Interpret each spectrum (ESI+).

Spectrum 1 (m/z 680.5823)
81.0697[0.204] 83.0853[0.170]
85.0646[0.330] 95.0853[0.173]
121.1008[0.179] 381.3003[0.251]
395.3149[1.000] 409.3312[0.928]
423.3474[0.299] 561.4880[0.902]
Peaks explained: 561.4880 C36H65O4+, 409.3312 C25H45O4+, 395.3149 C24H43O4+, 381.3003 C23H41O4+, 85.0646 C5H9O+, 81.0697 C6H9+. Ion C41H78NO6+, likely [M+NH4]+ of C41H74O6; structure open. Likely class: Glycerolipids. Estimated probability 0.97. RT 17.9 min. CE 30.

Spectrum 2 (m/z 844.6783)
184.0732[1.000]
Ion C48H95NO8P+, likely [M+H]+ of C48H94NO8P; structure open. Likely class: Glycerophospholipids. Estimated probability 1.00. RT 17.9 min. CE 30.

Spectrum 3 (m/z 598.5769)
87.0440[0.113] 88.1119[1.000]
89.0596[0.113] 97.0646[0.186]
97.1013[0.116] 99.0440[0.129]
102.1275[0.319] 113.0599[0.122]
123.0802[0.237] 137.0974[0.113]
Main product ions: 123.0802 C8H11O+, 99.0440 C5H7O2+, 97.0646 C6H9O+. Tentative composition C37H76NO4+. Estimated probability 0.84. RT 18.0 min. CE 30.

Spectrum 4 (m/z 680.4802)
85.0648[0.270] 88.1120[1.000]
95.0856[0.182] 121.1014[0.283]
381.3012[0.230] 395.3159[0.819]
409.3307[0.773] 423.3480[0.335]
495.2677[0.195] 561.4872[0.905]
Ion formula C42H67NO4P+; adduct and structure open. Another ion of the same compound would help confirm this. Estimated probability 0.97. RT 18.0 min. CE 30.

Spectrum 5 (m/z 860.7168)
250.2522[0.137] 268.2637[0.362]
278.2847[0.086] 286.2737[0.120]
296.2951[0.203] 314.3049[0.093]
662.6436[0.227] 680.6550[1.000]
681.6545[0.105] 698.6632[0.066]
Assigned ions: 680.6550 C43H86NO4+, 662.6436 C43H84NO3+, 296.2951 C19H38NO+, 268.2637 C17H34NO+. Ion C49H98NO10+, likely [M+H]+ of C49H97NO10; structure open. Likely class: Sphingolipids. Estimated probability 0.99. RT 18.0 min. CE 30.

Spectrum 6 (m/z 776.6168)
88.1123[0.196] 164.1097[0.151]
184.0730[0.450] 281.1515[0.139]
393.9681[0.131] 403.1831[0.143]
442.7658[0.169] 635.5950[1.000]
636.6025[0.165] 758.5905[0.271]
Main product ions: 635.5950 C41H79O4+, 281.1515 C12H26O5P+, 184.0730 C5H15NO4P+, 88.1123 C5H14N+. Ion formula C43H87NO8P+; adduct and structure open. Likely class: Glycerophospholipids. Estimated probability 0.98. RT 18.1 min. CE 30.

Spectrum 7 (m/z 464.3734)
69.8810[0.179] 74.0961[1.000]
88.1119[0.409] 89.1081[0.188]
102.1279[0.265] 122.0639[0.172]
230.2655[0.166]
Peaks explained: 102.1279 C6H16N+, 88.1119 C5H14N+, 74.0961 C4H12N+. Ion formula C28H50NO4+; adduct and structure open. Estimated probability 0.98. RT 18.1 min. CE 30.

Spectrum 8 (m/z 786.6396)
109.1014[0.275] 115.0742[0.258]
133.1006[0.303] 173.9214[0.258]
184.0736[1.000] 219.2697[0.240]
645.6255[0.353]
Peaks explained: 184.0736 C5H15NO4P+, 133.1006 C10H13+, 115.0742 C6H11O2+, 109.1014 C8H13+. Formula only (level 4): ion C45H89NO7P+; adduct uncertain. RT 18.1 min. CE 30.

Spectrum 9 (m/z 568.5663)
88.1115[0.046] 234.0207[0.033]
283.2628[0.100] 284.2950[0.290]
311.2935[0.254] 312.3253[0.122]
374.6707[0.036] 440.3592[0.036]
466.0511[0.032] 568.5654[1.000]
Ion formula C36H74NO3+; adduct and structure open. Likely class: Fatty Acyls. Estimated probability 0.99. RT 18.1 min. CE 30.

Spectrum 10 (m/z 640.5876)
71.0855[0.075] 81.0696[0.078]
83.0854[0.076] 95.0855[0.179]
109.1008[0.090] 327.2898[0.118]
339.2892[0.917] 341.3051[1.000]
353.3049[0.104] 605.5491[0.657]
Main product ions: 605.5491 C39H73O4+, 341.3051 C21H41O3+, 339.2892 C21H39O3+. Head-group and chain ions give diacylglycerol: DG 18:0_18:1, C39H74O5, [M+NH4]+. RT 18.1 min. CE 30.

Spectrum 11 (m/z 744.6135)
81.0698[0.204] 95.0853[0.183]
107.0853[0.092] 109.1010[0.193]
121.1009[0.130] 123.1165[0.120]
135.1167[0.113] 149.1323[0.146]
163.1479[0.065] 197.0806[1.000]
Main product ions: 197.0806 C10H13O4+, 109.1010 C8H13+, 95.0853 C7H11+, 81.0698 C6H9+. Ion C46H82NO6+, likely [M+NH4]+ of C46H78O6; structure open. Estimated probability 0.89. RT 18.1 min. CE 30.

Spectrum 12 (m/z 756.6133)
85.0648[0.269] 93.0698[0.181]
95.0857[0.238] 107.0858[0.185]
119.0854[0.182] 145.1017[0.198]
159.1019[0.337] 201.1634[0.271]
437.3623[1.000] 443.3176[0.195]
Main product ions: 437.3623 C27H49O4+, 201.1634 C15H21+, 159.1019 C8H15O3+. Tentative composition C47H82NO6+. RT 18.1 min. CE 30.

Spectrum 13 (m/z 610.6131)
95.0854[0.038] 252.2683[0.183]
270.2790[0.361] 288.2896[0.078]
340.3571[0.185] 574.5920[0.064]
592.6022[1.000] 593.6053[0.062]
Fragments: 592.6022 C39H78NO2+, 574.5920 C39H76NO+, 340.3571 C22H46NO+, 288.2896 C17H38NO2+, 270.2790 C17H36NO+, 252.2683 C17H34N+. Ion C39H80NO3+, likely [M+H]+ of C39H79NO3; structure open. Likely class: Sphingolipids. Estimated probability 0.99. RT 18.2 min. CE 30.

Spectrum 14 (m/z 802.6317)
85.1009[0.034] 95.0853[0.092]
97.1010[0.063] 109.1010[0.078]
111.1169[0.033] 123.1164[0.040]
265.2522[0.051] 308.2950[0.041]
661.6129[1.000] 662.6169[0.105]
Fragments: 661.6129 C43H81O4+, 109.1010 C8H13+, 97.1010 C7H13+, 95.0853 C7H11+. [M+H]+ of PE 40:1, C45H88NO8P (rule-based lipid annotation). RT 18.2 min. CE 30.

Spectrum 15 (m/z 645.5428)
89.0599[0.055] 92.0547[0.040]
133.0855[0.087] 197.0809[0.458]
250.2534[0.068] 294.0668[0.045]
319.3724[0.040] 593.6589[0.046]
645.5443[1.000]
Tentative composition C39H74NaO5+. RT 18.2 min. CE 30.

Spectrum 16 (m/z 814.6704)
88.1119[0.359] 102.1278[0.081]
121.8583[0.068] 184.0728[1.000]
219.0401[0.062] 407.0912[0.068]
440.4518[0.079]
Assigned ions: 184.0728 C5H15NO4P+, 102.1278 C6H16N+, 88.1119 C5H14N+. Formula only (level 4): ion C47H93NO7P+; adduct uncertain. RT 18.2 min. CE 30.

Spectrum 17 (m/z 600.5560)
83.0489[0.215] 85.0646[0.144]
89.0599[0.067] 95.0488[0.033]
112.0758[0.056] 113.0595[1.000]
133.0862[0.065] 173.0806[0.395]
Peaks explained: 173.0806 C8H13O4+, 113.0595 C6H9O2+, 85.0646 C5H9O+, 83.0489 C5H7O+. Tentative composition C36H74NO5+. Estimated probability 0.80. RT 18.2 min. CE 30.

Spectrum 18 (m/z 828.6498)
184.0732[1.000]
Tentative composition C47H91NO8P+. RT 18.2 min. CE 30.

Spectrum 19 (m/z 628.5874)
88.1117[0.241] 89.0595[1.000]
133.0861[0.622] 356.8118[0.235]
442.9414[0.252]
Ion formula C38H78NO5+; adduct and structure open. Estimated probability 0.92. RT 18.2 min. CE 30.

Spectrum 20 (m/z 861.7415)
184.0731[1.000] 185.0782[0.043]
Lipid SM 44:0;O3 (C49H101N2O7P, [M+H]+); chains and positions are not fixed. Estimated probability 0.99. RT 18.2 min. CE 30.

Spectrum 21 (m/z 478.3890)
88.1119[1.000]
Ion formula C29H52NO4+; adduct and structure open. Estimated probability 0.97. RT 18.2 min. CE 30.

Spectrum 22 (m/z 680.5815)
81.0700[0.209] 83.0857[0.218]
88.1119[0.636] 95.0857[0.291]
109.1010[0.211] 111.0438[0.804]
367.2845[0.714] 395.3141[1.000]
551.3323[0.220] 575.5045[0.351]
Main product ions: 395.3141 C24H43O4+, 111.0438 C6H7O2+. Ion formula C41H78NO6+; adduct and structure open. Estimated probability 0.97. RT 18.3 min. CE 30.

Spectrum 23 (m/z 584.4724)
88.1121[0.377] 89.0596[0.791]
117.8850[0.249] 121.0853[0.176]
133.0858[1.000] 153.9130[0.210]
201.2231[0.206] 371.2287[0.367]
Assigned ions: 133.0858 C6H13O3+, 121.0853 C5H13O3+, 89.0596 C4H9O2+. Ion formula C30H66NO9+; adduct and structure open. Likely class: Organooxygen compounds. Estimated probability 0.97. RT 18.3 min. CE 30.

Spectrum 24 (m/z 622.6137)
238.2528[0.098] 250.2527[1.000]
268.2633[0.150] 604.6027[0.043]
Fragments: 268.2633 C17H34NO+, 250.2527 C17H32N+, 238.2528 C16H32N+. Ion formula C40H80NO3+; adduct and structure open. Likely class: Sphingolipids. Estimated probability 1.00. RT 18.3 min. CE 30.

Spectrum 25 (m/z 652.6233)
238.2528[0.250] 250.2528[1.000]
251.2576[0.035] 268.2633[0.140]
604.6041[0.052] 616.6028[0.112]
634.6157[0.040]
Main product ions: 268.2633 C17H34NO+, 250.2528 C17H32N+, 238.2528 C16H32N+. Ion C41H82NO4+, likely [M+H]+ of C41H81NO4; structure open. Likely class: Sphingolipids. Estimated probability 0.99. RT 18.3 min. CE 30.

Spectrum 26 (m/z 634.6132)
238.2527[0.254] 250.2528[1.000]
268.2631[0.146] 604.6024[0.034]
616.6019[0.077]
Fragments: 616.6019 C41H78NO2+, 268.2631 C17H34NO+, 250.2528 C17H32N+, 238.2527 C16H32N+. Ion C41H80NO3+, likely [M+H]+ of C41H79NO3; structure open. Estimated probability 0.99. RT 18.3 min. CE 30.

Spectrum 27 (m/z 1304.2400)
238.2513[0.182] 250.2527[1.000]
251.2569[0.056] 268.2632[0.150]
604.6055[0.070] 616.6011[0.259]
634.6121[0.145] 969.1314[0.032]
Fragments: 268.2632 C17H34NO+, 250.2527 C17H32N+. Ion formula C82H163N2O8+; adduct and structure open. Estimated probability 0.95. RT 18.3 min. CE 30.

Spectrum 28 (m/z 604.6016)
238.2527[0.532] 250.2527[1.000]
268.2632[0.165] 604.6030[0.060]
Assigned ions: 268.2632 C17H34NO+, 250.2527 C17H32N+, 238.2527 C16H32N+. Ion formula C40H78NO2+; adduct and structure open. Estimated probability 1.00. RT 18.3 min. CE 30.

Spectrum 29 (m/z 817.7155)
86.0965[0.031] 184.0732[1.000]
Fragments are those of a sphingomyelin. Mass fits SM 42:0;O2, C47H97N2O6P, as [M+H]+. RT 18.3 min. CE 30.

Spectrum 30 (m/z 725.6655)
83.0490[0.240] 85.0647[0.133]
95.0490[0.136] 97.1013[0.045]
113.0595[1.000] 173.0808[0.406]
Assigned ions: 173.0808 C8H13O4+, 113.0595 C6H9O2+, 97.1013 C7H13+, 95.0490 C6H7O+, 85.0647 C5H9O+, 83.0490 C5H7O+. Best formula C45H88O6 as [M+H]+; not identified further. RT 18.3 min. CE 30.

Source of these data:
Organism or sample type: Caenorhabditis elegans
Instrument: Thermo Orbitrap ID-X Tribrid
Medium: NGM plates with OP50, 51 mM NaCl
Genotype: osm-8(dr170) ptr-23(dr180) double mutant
Time: day 1 adult
Material: whole worms (day 1 adults)
Method: positive mode lipidomics, C18
This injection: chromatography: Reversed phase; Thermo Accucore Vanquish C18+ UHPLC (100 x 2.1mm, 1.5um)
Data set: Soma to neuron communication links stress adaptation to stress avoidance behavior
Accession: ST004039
